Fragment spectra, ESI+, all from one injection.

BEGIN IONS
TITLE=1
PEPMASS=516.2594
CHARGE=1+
81.071 14 C6H9+
93.071 17 C7H9+
95.050 8 C6H7O+
95.086 28 C7H11+
104.108 9 C5H14NO+
105.070 13 C8H9+
107.086 14 C8H11+
109.102 22 C8H13+
119.086 20 C9H11+
121.101 19 C9H13+
123.081 7 C8H11O+
123.117 8 C9H15+
131.086 7 C10H11+
133.102 12 C10H13+
135.117 16 C10H15+
145.101 7 C11H13+
147.117 8 C11H15+
149.132 10 C11H17+
157.101 8 C12H13+
159.117 9 C12H15+
161.132 7 C12H17+
163.148 8 C12H19+
173.133 7 C13H17+
189.164 7 C14H21+
191.179 14
236.056 7 C11H10NO5+
248.056 8 C12H10NO5+
250.071 100 C12H12NO5+
280.045 56 C12H10NO7+
294.061 96
312.071 51
435.220 8
438.226 13 C23H34O8+•
481.217 8
484.239 7
498.249 67 C28H36NO7+
END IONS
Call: Ion formula C28H38NO8+; adduct and structure open. Elutes at 10.6 min.

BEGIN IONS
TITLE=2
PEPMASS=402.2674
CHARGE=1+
79.055 10 C6H7+
81.071 18 C6H9+
85.011 10 C4H5S+
91.055 9 C7H7+
93.070 9 C7H9+
95.086 13 C7H11+
105.070 8 C8H9+
107.086 9 C8H11+
109.102 7 C8H13+
113.042 63 C6H9S+
115.058 100 C6H11S+
119.086 13 C9H11+
121.102 9 C9H13+
125.042 19 C7H9S+
129.070 6 C10H9+
131.086 12 C10H11+
133.101 9 C10H13+
135.117 9 C10H15+
145.068 67 C7H13OS+
145.101 11 C11H13+
153.074 7 C9H13S+
157.102 7 C12H13+
159.117 18 C12H15+
165.074 8 C10H13S+
169.101 8 C13H13+
171.117 16 C13H15+
177.128 14 C12H17O+
187.112 7 C13H15O+
237.164 7 C18H21+
255.174 11 C18H23O+
287.200 8
289.162 13
321.188 52
325.215 15
353.214 53
402.265 26 precursor
END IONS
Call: Likely formula C21H36O4S ([M+NH4]+, ion C21H40NO4S+). Elutes at 10.8 min.

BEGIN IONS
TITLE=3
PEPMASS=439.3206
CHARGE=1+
79.055 12 C6H7+
81.070 49 C6H9+
93.070 17 C7H9+
95.086 23 C7H11+
105.071 8 C8H9+
107.086 18 C8H11+
109.102 14 C8H13+
121.065 9 C8H9O+
121.101 22 C9H13+
123.117 8 C9H15+
133.065 8 C9H9O+
135.117 9 C10H15+
147.080 15 C10H11O+
147.117 12 C11H15+
151.112 64 C10H15O+
159.081 31 C11H11O+
159.117 10 C12H15+
161.096 30 C11H13O+
163.148 23 C12H19+
173.096 10 C12H13O+
173.133 9 C13H17+
177.091 40 C11H13O2+
185.097 11 C13H13O+
187.112 17 C13H15O+
199.112 16 C14H15O+
201.128 15 C14H17O+
211.112 12 C15H15O+
217.122 20
239.144 10 C17H19O+
279.174 13
297.186 37 C20H25O2+
315.196 15 C20H27O3+
351.270 16 C25H35O+
353.248 17 C24H33O2+
421.309 23
439.322 100 precursor
END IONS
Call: Ion formula C29H43O3+; adduct and structure open. Elutes at 11.1 min.

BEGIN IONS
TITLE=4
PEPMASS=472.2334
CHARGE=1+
79.055 17 C6H7+
81.070 31 C6H9+
93.070 23 C7H9+
95.086 32 C7H11+
105.070 20 C8H9+
107.086 38 C8H11+
109.065 16 C7H9O+
109.102 19 C8H13+
119.086 29 C9H11+
121.102 28 C9H13+
123.081 17 C8H11O+
131.086 17 C10H11+
133.101 27 C10H13+
135.080 19 C9H11O+
135.117 22 C10H15+
145.101 17 C11H13+
147.117 17 C11H15+
149.096 19 C10H13O+
159.081 15 C11H11O+
159.117 16 C12H15+
161.097 19 C11H13O+
173.096 20 C12H13O+
177.164 18 C13H21+
236.150 21 C10H22NO5+
243.139 18 C16H19O2+
271.134 19 C17H19O3+
285.149 16 C18H21O3+
298.071 18
359.185 16 C21H27O5+
373.205 18 C25H27NO2+•
391.218 17
423.198 21
436.356 16
440.208 32 C25H30NO6+
454.223 30 C26H32NO6+
472.235 100 precursor
END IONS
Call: Best ion formula, uncertain: C26H34NO7+. Elutes at 10.1 min.

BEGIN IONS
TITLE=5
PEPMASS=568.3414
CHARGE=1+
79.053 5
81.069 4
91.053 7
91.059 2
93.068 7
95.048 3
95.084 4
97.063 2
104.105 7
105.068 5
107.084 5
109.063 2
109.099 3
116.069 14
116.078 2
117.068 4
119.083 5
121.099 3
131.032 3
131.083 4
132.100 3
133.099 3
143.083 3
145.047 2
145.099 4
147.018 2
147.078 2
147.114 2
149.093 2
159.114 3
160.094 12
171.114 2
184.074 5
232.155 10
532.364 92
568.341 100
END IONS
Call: Unassigned. Elutes at 10.4 min.

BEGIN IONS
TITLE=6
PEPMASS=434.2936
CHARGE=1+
79.055 6 C6H7+
81.071 15 C6H9+
83.086 8 C6H11+
87.045 8 C4H7O2+
91.055 6 C7H7+
93.071 8 C7H9+
95.086 19 C7H11+
97.102 10 C7H13+
102.055 10 C4H8NO2+
105.070 7 C8H9+
107.086 12 C8H11+
109.065 6 C7H9O+
109.102 12 C8H13+
119.086 11 C9H11+
121.101 17 C9H13+
123.003 62
123.081 5 C8H11O+
123.117 7 C9H15+
133.101 12 C10H13+
134.027 41 C4H8NO2S+
135.117 8 C10H15+
136.043 13 C4H10NO2S+
137.096 9 C9H13O+
147.117 8 C11H15+
149.096 8 C10H13O+
161.132 7 C12H17+
181.122 6 C11H17O2+
209.117 6 C12H17O3+
217.195 23 C16H25+
235.206 19 C16H27O+
267.178 7
284.259 8 C17H34NO2+
299.258 18 C18H35O3+
342.246 7 C19H36NO2S+
385.209 5
402.267 100 C21H40NO4S+
END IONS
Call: Likely formula C22H43NO5S ([M+H]+, ion C22H44NO5S+). Likely class: Carboxylic acids and derivatives. Elutes at 9.7 min.

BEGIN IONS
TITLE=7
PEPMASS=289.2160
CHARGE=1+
79.055 11 C6H7+
81.070 15 C6H9+
91.055 18 C7H7+
93.070 21 C7H9+
95.086 16 C7H11+
105.070 17 C8H9+
107.086 14 C8H11+
109.102 12 C8H13+
117.070 9 C9H9+
119.086 23 C9H11+
121.065 7 C8H9O+
121.101 18 C9H13+
131.086 22 C10H11+
133.101 25 C10H13+
135.117 18 C10H15+
145.101 22 C11H13+
147.117 16 C11H15+
159.117 20 C12H15+
161.133 14 C12H17+
163.148 9 C12H19+
169.101 10
173.096 7 C12H13O+
173.133 21 C13H17+
175.148 15 C13H19+
183.117 8
187.112 7 C13H15O+
187.148 9 C14H19+
197.133 7
201.127 7 C14H17O+
213.164 15 C16H21+
215.179 100 C16H23+
229.160 9 C16H21O+
229.195 31 C17H25+
239.179 31 C18H23+
257.190 52 C18H25O+
289.216 85 precursor
END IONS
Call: Ion formula C19H29O2+; adduct and structure open. Elutes at 11.0 min.

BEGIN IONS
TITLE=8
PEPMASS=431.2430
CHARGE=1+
81.071 15 C6H9+
85.065 15 C5H9O+
91.055 14 C7H7+
93.070 21 C7H9+
95.086 16 C7H11+
105.070 35 C8H9+
107.086 19 C8H11+
109.065 14 C7H9O+
109.102 12 C8H13+
119.086 27 C9H11+
121.065 48 C8H9O+
121.101 12 C9H13+
131.086 14 C10H11+
133.065 19 C9H9O+
133.101 11 C10H13+
135.081 15 C9H11O+
137.096 15 C9H13O+
143.085 10 C11H11+
145.065 26 C10H9O+
145.101 13 C11H13+
147.081 100 C10H11O+
157.101 10 C12H13+
159.081 10 C11H11O+
161.096 17 C11H13O+
175.112 12 C12H15O+
187.112 10 C13H15O+
191.070 17 C11H11O3+
203.107 26 C13H15O2+
213.127 10 C15H17O+
229.122 12 C15H17O2+
241.122 12 C16H17O2+
349.180 25
367.191 27 C23H27O4+
381.206 11
399.216 24
431.249 22 precursor
END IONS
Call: Ion formula C25H35O6+; adduct and structure open. Elutes at 10.4 min.

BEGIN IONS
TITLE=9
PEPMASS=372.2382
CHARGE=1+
93.070 8 C7H9+
95.086 8 C7H11+
105.070 8 C8H9+
107.086 9 C8H11+
109.029 7 C6H5O2+
115.076 12 C6H11O2+
119.086 9 C9H11+
121.102 8 C9H13+
133.101 10 C10H13+
145.102 7 C11H13+
147.117 7 C11H15+
157.101 12 C12H13+
159.117 8 C12H15+
171.117 14 C13H15+
173.096 8 C12H13O+
175.112 9 C12H15O+
185.133 15 C14H17+
187.112 9 C13H15O+
189.091 15 C12H13O2+
189.128 16 C13H17O+
199.112 8 C14H15O+
203.107 11 C13H15O2+
203.143 22 C14H19O+
213.127 30
217.122 23
231.138 61
241.123 14 C16H17O2+
245.153 21 C16H21O2+
249.146 9
259.133 100 C16H19O3+
263.164 44 C16H23O3+
273.148 12
291.159 67 C17H23O4+
305.175 10 C18H25O4+
312.167 9
323.187 22 C18H27O5+
END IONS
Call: Likely formula C19H30O6 ([M+NH4]+, ion C19H34NO6+). Elutes at 10.2 min.

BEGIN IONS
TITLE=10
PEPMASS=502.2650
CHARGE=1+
93.071 46 C7H9+
95.050 38 C6H7O+
95.086 50 C7H11+
107.086 50 C8H11+
109.065 51 C7H9O+
109.102 38 C8H13+
119.086 49 C9H11+
121.101 46 C9H13+
123.081 49 C8H11O+
133.102 49 C10H13+
135.080 44 C9H11O+
141.055 40 C7H9O3+
149.096 39 C10H13O+
155.070 39 C8H11O3+
167.071 42 C9H11O3+
181.086 39 C10H13O3+
187.112 41 C13H15O+
203.107 47 C13H15O2+
241.124 43
269.117 52 C17H17O3+
283.133 45
287.128 43
301.144 47
311.128 50
315.160 56
329.139 64
343.154 63
347.147 40
361.166 68
375.184 48
389.160 89 C21H25O7+
393.197 52
403.175 56
421.188 100 C22H29O8+
435.202 51 C23H31O8+
453.220 71
END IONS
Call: Likely formula C24H36O10 ([M+NH4]+, ion C24H40NO10+). Elutes at 9.6 min.

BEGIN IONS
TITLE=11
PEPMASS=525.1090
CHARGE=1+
79.055 82 C6H7+
81.071 90 C6H9+
87.027 37
91.055 81 C7H7+
93.070 84 C7H9+
95.050 35 C6H7O+
95.086 62 C7H11+
105.070 88 C8H9+
107.086 57 C8H11+
109.065 35 C7H9O+
109.101 23 C8H13+
117.070 77 C9H9+
119.086 70 C9H11+
121.065 41 C8H9O+
121.101 35 C9H13+
129.070 55 C10H9+
131.086 100 C10H11+
133.101 53 C10H13+
135.080 26 C9H11O+
143.086 57 C11H11+
145.101 49 C11H13+
147.081 24 C10H11O+
147.117 29 C11H15+
155.086 27 C12H11+
157.101 49 C12H13+
159.117 39 C12H15+
161.096 27 C11H13O+
169.102 44 C13H13+
171.117 41 C13H15+
173.096 28 C12H13O+
173.133 32 C13H17+
183.117 27 C14H15+
199.112 24 C14H15O+
199.149 23
205.123 23 C13H17O2+
525.108 64 precursor
END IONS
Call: Best formula C19H24O17 as [M+H]+; not identified further. Elutes at 9.7 min.

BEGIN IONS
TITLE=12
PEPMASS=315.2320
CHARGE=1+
81.071 22 C6H9+
91.055 15 C7H7+
93.070 21 C7H9+
95.086 24 C7H11+
105.070 16 C8H9+
107.086 34 C8H11+
109.102 14 C8H13+
117.070 30 C9H9+
119.086 26 C9H11+
121.101 21 C9H13+
131.086 32 C10H11+
133.102 13 C10H13+
135.117 16 C10H15+
145.102 34 C11H13+
147.117 15 C11H15+
157.101 21 C12H13+
159.117 27 C12H15+
171.117 19 C13H15+
173.133 22 C13H17+
183.117 11 C14H15+
185.133 17 C14H17+
195.118 11
199.149 14 C15H19+
209.133 14
213.128 20 C15H17O+
223.148 14
227.144 12 C16H19O+
237.165 14 C18H21+
241.158 13
241.195 13
255.173 27
255.251 12
265.195 34 C20H25+
283.170 21
283.206 57 C20H27O+
315.232 100 precursor
END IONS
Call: Ion formula C21H31O2+; adduct and structure open. Elutes at 10.8 min.

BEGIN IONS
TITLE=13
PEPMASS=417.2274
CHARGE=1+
81.071 35 C6H9+
91.055 25 C7H7+
93.070 38 C7H9+
95.050 20 C6H7O+
95.086 28 C7H11+
105.070 50 C8H9+
107.086 33 C8H11+
109.102 24 C8H13+
119.086 45 C9H11+
121.065 76 C8H9O+
121.101 21 C9H13+
127.075 25 C7H11O2+
131.086 24 C10H11+
133.065 30 C9H9O+
133.101 25 C10H13+
135.080 27 C9H11O+
140.038 38
145.065 33 C10H9O+
145.101 32 C11H13+
147.081 100 C10H11O+
157.101 23 C12H13+
159.117 21 C12H15+
161.096 24 C11H13O+
175.112 24 C12H15O+
187.112 21 C13H15O+
203.107 21 C13H15O2+
229.123 21 C15H17O2+
307.167 21
311.165 23 C20H23O3+
325.180 30
339.196 23 C22H27O3+
353.175 21 C22H25O4+
357.207 24 C22H29O4+
367.190 50
385.202 59 C23H29O5+
417.232 41 precursor
END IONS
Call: Ion formula C24H33O6+; adduct and structure open. Elutes at 10.2 min.

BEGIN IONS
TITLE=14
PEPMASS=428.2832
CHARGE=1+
79.055 24 C6H7+
81.071 37 C6H9+
85.011 19 C4H5S+
87.027 18 C4H7S+
91.055 23 C7H7+
93.070 29 C7H9+
95.086 20 C7H11+
97.011 21 C5H5S+
105.070 22 C8H9+
107.086 24 C8H11+
109.102 13 C8H13+
113.042 70 C6H9S+
115.058 86 C6H11S+
117.070 30 C9H9+
119.086 25 C9H11+
121.102 15 C9H13+
125.042 20 C7H9S+
129.070 16 C10H9+
131.086 26 C10H11+
133.101 16 C10H13+
137.042 15 C8H9S+
143.086 16 C11H11+
145.068 53 C7H13OS+
145.101 14 C11H13+
153.073 23 C9H13S+
157.101 16 C12H13+
159.117 19 C12H15+
165.073 13 C10H13S+
171.117 13 C13H15+
185.132 13 C14H17+
193.105 16 C12H17S+
225.131 26 C13H21OS+
313.217 13 C21H29O2+
315.178 14 C20H27OS+
347.204 63 C21H31O2S+
379.230 100 C22H35O3S+
END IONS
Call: Likely formula C23H38O4S ([M+NH4]+, ion C23H42NO4S+). Elutes at 11.0 min.

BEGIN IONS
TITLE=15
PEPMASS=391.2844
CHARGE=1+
79.055 4 C6H7+
81.070 12 C6H9+
83.086 4 C6H11+
91.055 3
93.070 6 C7H9+
95.049 4
95.086 12 C7H11+
105.070 7 C8H9+
107.086 7 C8H11+
109.065 3
109.102 9 C8H13+
119.086 6 C9H11+
121.102 8 C9H13+
123.117 5 C9H15+
131.086 5 C10H11+
133.101 7 C10H13+
135.117 4
143.086 4
145.101 5 C11H13+
147.117 3
149.023 100 C8H5O3+
149.096 3
151.076 3
151.148 6 C11H19+
155.086 4
157.102 6 C12H13+
159.117 3
163.112 3
167.034 7 C8H7O4+
171.117 5 C13H15+
173.096 3
173.132 4
183.117 5 C14H15+
185.133 3
199.148 3
373.248 3
END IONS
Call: Ion formula C24H39O4+; adduct and structure open. Elutes at 10.8 min.

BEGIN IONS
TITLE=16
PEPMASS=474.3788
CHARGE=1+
81.071 7 C6H9+
91.055 4 C7H7+
93.070 5 C7H9+
95.086 7 C7H11+
97.065 4 C6H9O+
100.113 5 C6H14N+
104.107 12
105.070 5 C8H9+
107.086 6 C8H11+
109.065 5 C7H9O+
109.102 6 C8H13+
119.086 6 C9H11+
121.065 5 C8H9O+
121.102 5 C9H13+
123.117 3 C9H15+
131.086 4 C10H11+
133.101 6 C10H13+
135.117 4 C10H15+
137.096 3 C9H13O+
144.102 4 C7H14NO2+
145.101 4 C11H13+
147.081 3 C10H11O+
147.117 4 C11H15+
149.096 5 C10H13O+
157.102 4 C12H13+
159.117 4 C12H15+
161.096 4 C11H13O+
163.112 4 C11H15O+
171.117 4 C13H15+
173.096 4 C12H13O+
185.134 3 C14H17+
187.112 3 C13H15O+
236.149 11 C10H22NO5+
255.139 3
438.376 4
474.380 100 precursor
END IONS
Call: Lipid: LDGTS 16:0 (C26H51NO6, [M+H]+). Elutes at 10.2 min.

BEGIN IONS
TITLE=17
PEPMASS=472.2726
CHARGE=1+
79.055 12 C6H7+
81.070 9 C6H9+
86.991 19 C3H3OS+
91.055 16 C7H7+
93.070 17 C7H9+
95.086 10 C7H11+
105.070 21 C8H9+
107.086 11 C8H11+
109.102 7 C8H13+
117.070 21 C9H9+
119.016 100 C4H7O2S+
119.086 16 C9H11+
121.102 7 C9H13+
129.070 13 C10H9+
131.086 23 C10H11+
133.101 12 C10H13+
143.086 15 C11H11+
145.101 18 C11H13+
147.117 6 C11H15+
157.101 14 C12H13+
159.117 16 C12H15+
161.132 6 C12H17+
169.101 6 C13H13+
171.117 17 C13H15+
173.133 15 C13H17+
181.101 6 C14H13+
185.096 6 C13H13O+
185.133 9 C14H17+
195.117 8 C15H15+
211.148 9 C16H19+
213.164 28 C16H21+
227.179 8 C17H23+
237.164 12 C18H21+
255.175 7 C18H23O+
287.201 6 C19H27O2+
423.219 16
END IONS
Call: Likely formula C24H38O6S ([M+NH4]+, ion C24H42NO6S+). Elutes at 10.5 min.

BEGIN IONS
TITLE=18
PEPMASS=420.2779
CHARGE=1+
79.055 8 C6H7+
81.071 98 C6H9+
93.071 21 C7H9+
95.086 100 C7H11+
97.102 7 C7H13+
105.070 10 C8H9+
107.086 17 C8H11+
109.102 100 C8H13+
119.086 13 C9H11+
121.102 28 C9H13+
123.117 42 C9H15+
131.085 20 C10H11+
133.101 17 C10H13+
135.080 9 C9H11O+
135.117 28 C10H15+
137.096 15 C9H13O+
137.133 18 C10H17+
145.101 19 C11H13+
147.117 11 C11H15+
149.096 9 C10H13O+
149.133 27 C11H17+
151.112 8 C10H15O+
159.117 21 C12H15+
163.112 16 C11H15O+
173.133 17 C13H17+
177.127 9 C12H17O+
187.149 7 C14H19+
191.143 7 C13H19O+
191.180 13 C14H23+
209.133 8 C16H17+
215.180 51 C16H23+
233.190 64
237.164 8
265.216 97 C17H29O2+
343.227 8
371.224 25
END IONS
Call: Likely formula C21H38O5S ([M+NH4]+, ion C21H42NO5S+). Elutes at 10.9 min.

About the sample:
Source given for the study: environmental samples
MS platform: Q Exactive
Extract: solid-phase extraction, PPL cartridge
Material: seawater dissolved organic matter
Setting: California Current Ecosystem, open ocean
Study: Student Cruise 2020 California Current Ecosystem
